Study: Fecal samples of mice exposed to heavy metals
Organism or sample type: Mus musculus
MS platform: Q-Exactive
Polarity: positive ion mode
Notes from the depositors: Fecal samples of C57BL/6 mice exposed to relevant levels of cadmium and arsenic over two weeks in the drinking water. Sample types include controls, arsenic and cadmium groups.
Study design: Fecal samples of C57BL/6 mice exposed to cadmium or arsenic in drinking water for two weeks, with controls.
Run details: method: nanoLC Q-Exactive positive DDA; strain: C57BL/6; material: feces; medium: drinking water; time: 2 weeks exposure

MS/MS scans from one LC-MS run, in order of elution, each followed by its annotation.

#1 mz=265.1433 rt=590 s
72.0816 52
95.0498 39 C6H7O+ (C9H14O3 lost)
119.0860 45 C9H11+ (C6H10O4 lost)
121.0653 39 C8H9O+ (C7H12O3 lost)
135.0808 89 C9H11O+ (C6H10O3 lost)
147.0807 42 C10H11O+ (C5H10O3 lost)
159.0808 49 C11H11O+ (C4H10O3 lost)
159.1172 46 C12H15+ (C3H6O4 lost)
161.0965 53 C11H13O+ (C4H8O3 lost)
165.0915 57 C10H13O2+ (C5H8O2 lost)
175.0759 100 C11H11O2+ (C4H10O2 lost)
175.1119 58 C12H15O+ (C3H6O3 lost)
187.1123 74 C13H15O+ (C2H6O3 lost)
201.1280 76 C14H17O+ (CH2O2 + H2O lost)
203.1072 81 C13H15O2+ (C2H6O2 lost)
217.1227 39 C14H17O2+ (CH4O2 lost)
229.1228 54 C15H17O2+ (2 H2O lost)
247.1331 70 C15H19O3+ (H2O lost)
Interpretation: Composition C15H21O4+; not identified further.

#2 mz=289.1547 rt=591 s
84.0815 3
85.0655 2
86.0971 4
102.0919 2
112.0762 4 C6H10NO+ (C10H11NO2 lost)
118.0655 3 C8H8N+ (C8H13NO3 lost)
132.0811 26 C9H10N+ (C7H11NO3 lost)
140.0709 3 C7H10NO2+ (C9H11NO lost)
144.0811 7 C10H10N+ (C6H11NO3 lost)
146.0603 39 C9H8NO+ (C7H13NO2 lost)
150.0913 6
158.0822 14 C7H12NO3+ (C9H9N lost)
170.0604 2 C11H8NO+ (C5H13NO2 lost)
188.0710 100 C11H10NO2+ (C5H11NO lost)
217.1226 2
235.1333 3
243.1498 12 C15H19N2O+ (CH2O2 lost)
289.1542 3 C16H21N2O3+ (precursor)
Interpretation: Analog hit: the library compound | CC(O)CNC(Cc1c[nH]c2ccccc12)C(=O)O | [M+H]+ | delta +26.0157 | +C2H2. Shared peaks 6, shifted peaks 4. Ion C16H21N2O3+, neutral C16H20N2O3. Probably C2H2 more (two carbons and a double bond); the site is not known. The formula is firmer than the structure.

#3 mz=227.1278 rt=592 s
73.0292 35 C3H5O2+ (C9H14O2 lost)
95.0498 10 C6H7O+ (C6H12O3 lost)
107.0861 10 C8H11+ (C4H8O4 lost)
109.0654 10 C7H9O+ (C5H10O3 lost)
121.1016 12 C9H13+ (C3H6O4 lost)
123.0445 10 C7H7O2+ (C5H12O2 lost)
123.0809 9 C8H11O+ (C4H8O3 lost)
133.1015 12 C10H13+ (C2H6O4 lost)
140.0471 34 C7H8O3+•
149.0965 11 C10H13O+ (C2H6O3 lost)
155.0706 100 C8H11O3+ (C4H8O lost)
163.1122 18 C11H15O+ (CH2O2 + H2O lost)
167.0707 9 C9H11O3+ (C3H8O lost)
181.0500 77
191.1074 23 C12H15O2+ (2 H2O lost)
209.0815 34
209.1170 14
227.1268 11 C12H19O4+ (precursor)
Interpretation: Composition C12H19O4+; not identified further. May be an in-source fragment.

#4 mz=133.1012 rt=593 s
55.0188 1
55.0552 3 C4H7+ (C6H6 lost)
67.0551 2
73.0656 4
74.0244 1
79.0549 2
86.0969 1
87.0448 1
87.1004 1
91.0548 50 C7H7+ (C3H6 lost)
92.0581 1
93.0705 1
105.0421 1
105.0704 75 C8H9+ (C2H4 lost)
106.0738 2
115.0549 1
131.0859 4
133.1014 100 C10H13+ (precursor)
Interpretation: Composition C10H13+; not identified further.

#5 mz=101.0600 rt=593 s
53.0396 3
55.0188 3
55.0552 98 C4H7+ (CH2O2 lost)
57.0345 1
57.0708 1
59.0501 33 C3H7O+ (C2H2O lost)
59.0613 9
60.0453 3
73.0292 2
73.0655 2
83.0135 1
83.0499 100 C5H7O+ (H2O lost)
83.0864 1
84.0533 1
101.0603 42 C5H9O2+ (precursor)
Interpretation: Composition C5H9O2+; not identified further.
